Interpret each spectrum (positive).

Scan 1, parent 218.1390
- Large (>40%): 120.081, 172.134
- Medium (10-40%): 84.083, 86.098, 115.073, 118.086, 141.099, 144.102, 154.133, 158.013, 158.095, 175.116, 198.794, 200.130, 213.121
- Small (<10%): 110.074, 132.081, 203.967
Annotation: Composition C10H20NO4+; not identified further. Likely class: Carboxylic acids and derivatives. Confidence 0.99. RT 113 s.
Peaks:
172.134 C9H18NO2+ (CH2O2 lost)
144.102 C7H14NO2+ (C3H6O2 lost)
132.081 C9H10N+ (CH10O4 lost)
120.081 C8H10N+ (C2H10O4 lost)
118.086 C5H12NO2+

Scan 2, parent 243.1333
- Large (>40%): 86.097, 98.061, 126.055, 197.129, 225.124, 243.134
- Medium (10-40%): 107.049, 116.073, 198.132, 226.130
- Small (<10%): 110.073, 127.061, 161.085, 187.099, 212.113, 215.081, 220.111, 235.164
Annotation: Composition C11H19N2O4+; not identified further. Likely class: Carboxylic acids and derivatives. Confidence 1.00. RT 120 s.
Peaks:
243.134 C11H19N2O4+ (precursor)
226.130 C11H18N2O3+•
225.124 C11H17N2O3+ (H2O lost)
197.129 C10H17N2O2+ (CH2O2 lost)
126.055 C6H8NO2+
107.049 C7H7O+
98.061 C5H8NO+
86.097 C5H12N+

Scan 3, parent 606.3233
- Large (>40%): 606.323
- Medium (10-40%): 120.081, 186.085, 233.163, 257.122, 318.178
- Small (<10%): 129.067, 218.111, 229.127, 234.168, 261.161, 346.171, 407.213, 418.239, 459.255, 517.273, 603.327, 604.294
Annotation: Likely formula C28H43N7O8 ([M+H]+, ion C28H44N7O8+). Likely class: Polypeptides. Confidence 0.94. RT 139 s.
Peaks:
606.323 C28H44N7O8+ (precursor)
459.255 C19H35N6O7+
407.213 C16H31N4O8+
346.171 C13H24N5O6+
318.178 C12H24N5O5+
261.161 C15H21N2O2+
229.127 C7H15N7O2+•
129.067 C5H9N2O2+
120.081 C8H10N+

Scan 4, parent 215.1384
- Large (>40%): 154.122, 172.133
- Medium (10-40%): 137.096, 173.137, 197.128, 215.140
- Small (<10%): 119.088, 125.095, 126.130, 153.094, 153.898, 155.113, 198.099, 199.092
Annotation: Likely formula C10H18N2O3 ([M+H]+, ion C10H19N2O3+). Confidence 0.97. RT 147 s.
Ranked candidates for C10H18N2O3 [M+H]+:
38% Dethiobiotin, CC1NC(=O)NC1CCCCCC(=O)O
16% 2-[1-[(carbamoylamino)methyl]cyclohexyl]acetic acid, NC(=O)NCC1(CC(=O)O)CCCCC1
46% something else
Peaks:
215.140 C10H19N2O3+ (precursor)
197.128 C10H17N2O2+ (H2O lost)
172.133 C9H18NO2+ (HNCO lost)
154.122 C9H16NO+ (CH3NO2 lost)
137.096 C9H13O+ (CH6N2O2 lost)

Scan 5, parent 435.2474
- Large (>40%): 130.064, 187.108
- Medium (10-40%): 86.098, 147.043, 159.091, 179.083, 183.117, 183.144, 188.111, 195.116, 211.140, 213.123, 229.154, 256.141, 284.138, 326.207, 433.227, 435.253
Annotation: Not annotated. RT 170 s.

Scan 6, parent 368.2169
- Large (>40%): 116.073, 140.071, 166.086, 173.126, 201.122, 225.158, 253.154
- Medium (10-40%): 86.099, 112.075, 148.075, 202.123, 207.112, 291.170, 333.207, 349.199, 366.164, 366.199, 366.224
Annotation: Likely formula C18H29N3O5 ([M+H]+, ion C18H30N3O5+). Likely class: Polypeptides. Confidence 0.94. RT 171 s.
Ranked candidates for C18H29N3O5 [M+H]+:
9% CCC(C)C(NC(=O)C1CCCN1C(C)=O)C(=O)N1CCCC1C(=O)O (in silico)
8% CC(=O)N1CCCC1C(=O)NC(CC(C)C)C(=O)N1CCCC1C(=O)O (in silico)
83% something else
Peaks:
349.199 C18H27N3O4+•
333.207 C18H27N3O3+•
291.170 C16H23N2O3+ (C2H7NO2 lost)
253.154 C13H21N2O3+
207.112 C11H15N2O2+
166.086 C9H12NO2+
148.075 C9H10NO+
140.071 C7H10NO2+
112.075 C6H10NO+

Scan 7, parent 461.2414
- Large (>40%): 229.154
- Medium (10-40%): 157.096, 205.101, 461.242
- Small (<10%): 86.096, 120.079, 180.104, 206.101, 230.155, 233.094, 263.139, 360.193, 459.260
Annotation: Likely formula C20H36N4O6S ([M+H]+, ion C20H37N4O6S+). Likely class: Carboxylic acids and derivatives. Confidence 0.95. RT 175 s.
Ranked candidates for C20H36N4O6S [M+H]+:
13% CCC(C)C(NC(=O)C1CCCN1C(=O)C(CCSC)NC(=O)C(N)C(C)O)C(=O)O (in silico)
6% CSCCC(NC(=O)C(N)C(C)O)C(=O)N1CCCC1C(=O)NC(CC(C)C)C(=O)O (in silico)
81% something else
Peaks:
461.242 C20H37N4O6S+ (precursor)
229.154 C11H21N2O3+
157.096 C7H13N2O2+

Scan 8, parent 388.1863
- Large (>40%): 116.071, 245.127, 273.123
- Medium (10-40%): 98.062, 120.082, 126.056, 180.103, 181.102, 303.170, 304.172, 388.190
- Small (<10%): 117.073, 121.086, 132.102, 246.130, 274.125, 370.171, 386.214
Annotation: Likely formula C20H25N3O5 ([M+H]+, ion C20H26N3O5+). Confidence 0.97. RT 186 s.
Ranked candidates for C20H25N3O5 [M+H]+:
20% O=CN1CCCC1C(=O)NC(Cc1ccccc1)C(=O)N1CCCC1C(=O)O (in silico)
80% something else
Peaks:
388.190 C20H26N3O5+ (precursor)
303.170 C17H23N2O3+ (C3H3NO2 lost)
273.123 C15H17N2O3+
181.102 C14H13+
180.103 C10H14NO2+
132.102 C6H14NO2+
126.056 C6H8NO2+
120.082 C8H10N+
116.071 C5H10NO2+

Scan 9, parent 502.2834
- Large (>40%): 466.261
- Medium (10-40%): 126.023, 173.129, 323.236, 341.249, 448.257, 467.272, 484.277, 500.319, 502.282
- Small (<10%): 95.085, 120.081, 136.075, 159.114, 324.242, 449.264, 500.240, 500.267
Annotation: Composition C25H44NO7S+; not identified further. Confidence 0.92. RT 201 s.
Ranked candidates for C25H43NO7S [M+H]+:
5% CC12CCC(O)CC1CC(O)C1C2CC(O)C2(C)C(CCCC(=O)NCCS(=O)(=O)O)CCC12
5% CC(CC(=O)NCCS(=O)(=O)O)C1CCC2C3C(O)CC4CC(O)CCC4(C)C3CC(O)C12C
90% something else
Peaks:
502.282 C25H44NO7S+ (precursor)
467.272 C25H41NO5S+•
466.261 C25H40NO5S+ (2 H2O lost)
341.249 C23H33O2+
323.236 C23H31O+
136.075 C8H10NO+
126.023 C2H8NO3S+
120.081 C8H10N+
95.085 C7H11+

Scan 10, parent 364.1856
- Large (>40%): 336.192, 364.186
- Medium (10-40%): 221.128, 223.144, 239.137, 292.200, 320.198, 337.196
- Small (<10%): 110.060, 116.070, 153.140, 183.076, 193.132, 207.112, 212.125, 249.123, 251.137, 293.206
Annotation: Composition C18H26N3O5+; not identified further. Confidence 0.92. RT 205 s.
Peaks:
364.186 C18H26N3O5+ (precursor)
336.192 C17H26N3O4+ (CO lost)
320.198 C17H26N3O3+ (CO2 lost)
249.123 C13H17N2O3+
223.144 C12H19N2O2+
221.128 C12H17N2O2+
212.125 C6H18N3O5+
183.076 C8H11N2O3+
153.140 C9H17N2+
116.070 C5H10NO2+
110.060 C6H8NO+

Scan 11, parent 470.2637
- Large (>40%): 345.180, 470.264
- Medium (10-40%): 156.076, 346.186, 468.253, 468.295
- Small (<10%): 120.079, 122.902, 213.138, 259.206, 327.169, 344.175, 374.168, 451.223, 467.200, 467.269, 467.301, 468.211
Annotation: Unknown. RT 221 s.

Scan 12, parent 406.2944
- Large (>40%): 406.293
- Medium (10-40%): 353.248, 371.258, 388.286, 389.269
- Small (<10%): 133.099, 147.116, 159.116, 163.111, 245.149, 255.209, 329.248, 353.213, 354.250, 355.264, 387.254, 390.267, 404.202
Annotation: Composition C24H40NO4+; not identified further. Likely class: Steroids and steroid derivatives. Confidence 1.00. RT 239 s.
Peaks:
406.293 C24H40NO4+ (precursor)
390.267 C23H36NO4+ (CH4 lost)
389.269 C24H37O4+ (NH3 lost)
388.286 C24H38NO3+ (H2O lost)
371.258 C24H35O3+ (H2O + NH3 lost)
353.248 C24H33O2+ (2 H2O + NH3 lost)
329.248 C22H33O2+ (C2H7NO2 lost)
255.209 C19H27+
163.111 C11H15O+
147.116 C11H15+

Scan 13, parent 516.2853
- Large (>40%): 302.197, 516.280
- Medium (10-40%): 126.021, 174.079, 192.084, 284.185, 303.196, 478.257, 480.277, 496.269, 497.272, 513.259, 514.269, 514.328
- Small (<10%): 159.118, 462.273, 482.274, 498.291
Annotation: No confident match or formula. RT 243 s.

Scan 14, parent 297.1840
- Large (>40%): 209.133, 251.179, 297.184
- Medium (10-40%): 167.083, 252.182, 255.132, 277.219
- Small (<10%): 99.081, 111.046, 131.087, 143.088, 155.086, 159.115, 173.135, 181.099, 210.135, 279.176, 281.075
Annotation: Composition C20H25O2+; not identified further. Confidence 0.96. RT 257 s.
Peaks:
297.184 C20H25O2+ (precursor)
279.176 C20H23O+ (H2O lost)
251.179 C19H23+ (CH2O2 lost)
209.133 C16H17+ (C4H8O2 lost)
155.086 C12H11+
99.081 C6H11O+

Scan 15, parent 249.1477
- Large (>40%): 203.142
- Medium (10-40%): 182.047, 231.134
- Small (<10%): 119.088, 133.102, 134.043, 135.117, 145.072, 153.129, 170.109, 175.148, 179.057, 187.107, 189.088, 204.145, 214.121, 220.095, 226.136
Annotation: Composition C15H21O3+; not identified further. Confidence 1.00. RT 264 s.
Peaks:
203.142 C14H19O+ (CH2O2 lost)
175.148 C13H19+ (C2H2O3 lost)
135.117 C10H15+
133.102 C10H13+

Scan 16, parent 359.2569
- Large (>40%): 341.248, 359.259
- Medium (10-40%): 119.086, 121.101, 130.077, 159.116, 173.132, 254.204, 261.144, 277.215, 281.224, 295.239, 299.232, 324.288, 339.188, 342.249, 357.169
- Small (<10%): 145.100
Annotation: Composition C23H35O3+; not identified further. Confidence 0.99. RT 265 s.
Ranked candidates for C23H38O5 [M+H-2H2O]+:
20% Norcholic acid, CC(CC(=O)O)C1CCC2C3C(O)CC4CC(O)CCC4(C)C3CC(O)C12C
80% something else
Peaks:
359.259 C23H35O3+ (precursor)
341.248 C23H33O2+ (H2O lost)
254.204 C19H26+•
173.132 C13H17+
121.101 C9H13+
119.086 C9H11+

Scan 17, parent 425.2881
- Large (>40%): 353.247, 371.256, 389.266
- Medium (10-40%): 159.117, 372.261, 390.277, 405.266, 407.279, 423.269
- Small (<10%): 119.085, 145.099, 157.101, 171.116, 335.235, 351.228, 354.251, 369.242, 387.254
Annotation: Likely formula C24H40O6 ([M+H]+, ion C24H41O6+). Likely class: Steroids and steroid derivatives. Confidence 0.97. RT 270 s.
Peaks:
407.279 C24H39O5+ (H2O lost)
390.277 C24H38O4+•
371.256 C24H35O3+ (3 H2O lost)
353.247 C24H33O2+ (H8O4 lost)
335.235 C24H31O+ (H10O5 lost)
159.117 C12H15+
157.101 C12H13+
119.085 C9H11+

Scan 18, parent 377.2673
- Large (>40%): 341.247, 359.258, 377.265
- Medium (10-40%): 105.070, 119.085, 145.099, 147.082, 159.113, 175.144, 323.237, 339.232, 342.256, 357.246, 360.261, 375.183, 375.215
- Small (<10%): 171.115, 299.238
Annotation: Composition C23H37O4+; not identified further. Likely class: Steroids and steroid derivatives. Confidence 0.98. RT 274 s.
Peaks:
377.265 C23H37O4+ (precursor)
359.258 C23H35O3+ (H2O lost)
342.256 C23H34O2+•
341.247 C23H33O2+ (2 H2O lost)
323.237 C23H31O+ (3 H2O lost)
299.238 C21H31O+ (C2H6O3 lost)
119.085 C9H11+
105.070 C8H9+

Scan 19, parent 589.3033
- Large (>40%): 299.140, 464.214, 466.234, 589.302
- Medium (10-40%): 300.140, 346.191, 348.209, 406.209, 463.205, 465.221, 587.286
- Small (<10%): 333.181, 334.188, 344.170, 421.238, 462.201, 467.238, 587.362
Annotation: Likely formula C33H40N4O6 ([M+H]+, ion C33H41N4O6+). Confidence 0.92. RT 284 s.
Peaks:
589.302 C33H41N4O6+ (precursor)
466.234 C26H32N3O5+
462.201 C26H28N3O5+
406.209 C21H30N2O6+•
346.191 C22H24N3O+
344.170 C14H24N4O6+•
334.188 C18H26N2O4+•
333.181 C18H25N2O4+
300.140 C21H18NO+
299.140 C17H19N2O3+

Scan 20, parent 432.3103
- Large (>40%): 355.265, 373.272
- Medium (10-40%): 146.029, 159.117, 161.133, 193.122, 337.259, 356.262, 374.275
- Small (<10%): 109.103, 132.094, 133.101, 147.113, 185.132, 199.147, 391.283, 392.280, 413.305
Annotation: Composition C26H42NO4+; not identified further. Confidence 0.95. RT 290 s.
Peaks:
392.280 C23H38NO4+ (C3H4 lost)
391.283 C24H39O4+ (C2H3N lost)
373.272 C24H37O3+ (C2H5NO lost)
355.265 C24H35O2+ (C2H7NO2 lost)
193.122 C12H17O2+
185.132 C14H17+
161.133 C12H17+
159.117 C12H15+
133.101 C10H13+

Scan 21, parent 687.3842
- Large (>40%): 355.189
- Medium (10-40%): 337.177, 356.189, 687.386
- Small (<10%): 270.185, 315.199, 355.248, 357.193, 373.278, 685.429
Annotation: Composition C40H56NaO8+; not identified further. Confidence 0.96. RT 303 s.
Peaks:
687.386 C40H56NaO8+ (precursor)
337.177 C20H26NaO3+

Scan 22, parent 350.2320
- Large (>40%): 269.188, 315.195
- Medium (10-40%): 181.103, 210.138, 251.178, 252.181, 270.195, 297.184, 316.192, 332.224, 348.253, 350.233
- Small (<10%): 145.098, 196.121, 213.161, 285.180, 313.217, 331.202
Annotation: Composition C20H32NO4+; not identified further. Confidence 0.99. RT 303 s.
Peaks:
350.233 C20H32NO4+ (precursor)
332.224 C20H30NO3+ (H2O lost)
316.192 C19H26NO3+ (CH6O lost)
315.195 C20H27O3+ (H2O + NH3 lost)
297.184 C20H25O2+ (2 H2O + NH3 lost)
251.178 C19H23+ (CH9NO4 lost)

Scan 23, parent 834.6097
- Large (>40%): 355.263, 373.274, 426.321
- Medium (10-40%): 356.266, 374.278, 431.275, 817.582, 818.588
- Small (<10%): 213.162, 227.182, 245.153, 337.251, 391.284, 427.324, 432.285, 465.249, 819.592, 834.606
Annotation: Composition C48H84NO10+; not identified further. Confidence 0.97. RT 335 s.
Peaks:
834.606 C48H84NO10+ (precursor)
817.582 C48H81O10+ (NH3 lost)
465.249 C25H37O8+
431.275 C33H35+
426.321 C24H44NO5+
391.284 C24H39O4+
373.274 C24H37O3+
355.263 C24H35O2+
337.251 C24H33O+

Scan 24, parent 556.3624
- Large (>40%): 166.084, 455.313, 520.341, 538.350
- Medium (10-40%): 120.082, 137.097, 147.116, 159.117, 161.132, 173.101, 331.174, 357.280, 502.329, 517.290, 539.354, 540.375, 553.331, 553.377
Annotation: Composition C33H50NO6+; not identified further. Likely class: Steroids and steroid derivatives. Confidence 0.91. RT 341 s.
Peaks:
538.350 C33H48NO5+ (H2O lost)
520.341 C33H46NO4+ (2 H2O lost)
455.313 C29H43O4+
357.280 C24H37O2+
161.132 C12H17+
159.117 C12H15+
147.116 C11H15+
137.097 C9H13O+
120.082 C8H10N+

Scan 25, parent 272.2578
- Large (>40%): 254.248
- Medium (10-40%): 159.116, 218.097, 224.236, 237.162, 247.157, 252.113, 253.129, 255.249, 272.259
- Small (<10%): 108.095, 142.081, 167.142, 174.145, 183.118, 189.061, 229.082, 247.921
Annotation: Composition C16H34NO2+; not identified further. Confidence 0.99. RT 359 s.
Peaks:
272.259 C16H34NO2+ (precursor)
254.248 C16H32NO+ (H2O lost)
224.236 C15H30N+ (CH4O2 lost)

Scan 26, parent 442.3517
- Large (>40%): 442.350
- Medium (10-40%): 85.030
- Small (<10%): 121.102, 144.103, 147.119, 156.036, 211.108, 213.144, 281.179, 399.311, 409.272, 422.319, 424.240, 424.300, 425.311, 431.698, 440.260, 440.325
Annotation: acylcarnitine; CAR 18:1;O; C25H47NO5; [M+H]+. Only the carbons, unsaturation and extra oxygens of the chain are known. RT 363 s.
Peaks:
442.350 C25H48NO5+ (precursor)
399.311 C23H43O5+ (C2H5N lost)
144.103 C7H14NO2+
121.102 C9H13+

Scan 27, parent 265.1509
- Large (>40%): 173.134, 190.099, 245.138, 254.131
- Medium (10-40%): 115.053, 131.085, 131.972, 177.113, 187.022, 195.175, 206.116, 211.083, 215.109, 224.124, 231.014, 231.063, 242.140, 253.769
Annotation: No annotation. RT 370 s.

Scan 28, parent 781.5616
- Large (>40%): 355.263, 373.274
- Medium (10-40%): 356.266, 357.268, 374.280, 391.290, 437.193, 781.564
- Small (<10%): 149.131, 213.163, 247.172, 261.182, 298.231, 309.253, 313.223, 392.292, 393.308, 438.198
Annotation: Composition C48H77O8+; not identified further. Likely class: Steroids and steroid derivatives. Confidence 0.97. RT 385 s.
Peaks:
781.564 C48H77O8+ (precursor)
374.280 C24H38O3+•
373.274 C24H37O3+
355.263 C24H35O2+
213.163 C16H21+

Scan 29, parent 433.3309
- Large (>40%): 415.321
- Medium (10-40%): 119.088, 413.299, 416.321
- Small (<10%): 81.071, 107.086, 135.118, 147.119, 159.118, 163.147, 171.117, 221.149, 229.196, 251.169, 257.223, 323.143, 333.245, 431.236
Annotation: Composition C27H45O4+; not identified further. Confidence 0.99. RT 394 s.
Peaks:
415.321 C27H43O3+ (H2O lost)
229.196 C17H25+
171.117 C13H15+
135.118 C10H15+
107.086 C8H11+

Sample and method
Sample origin: Mus musculus
Instrument: maXis
This injection: time: 5 months; extract: ethanol-water (9:1); strain: FVB; antibiotics: none; material: feces; health: NASH driven HCC, TGFbrko; treatment: high-fat diet; method: reverse phase C18, ESI positive, maXis Impact HD
Project: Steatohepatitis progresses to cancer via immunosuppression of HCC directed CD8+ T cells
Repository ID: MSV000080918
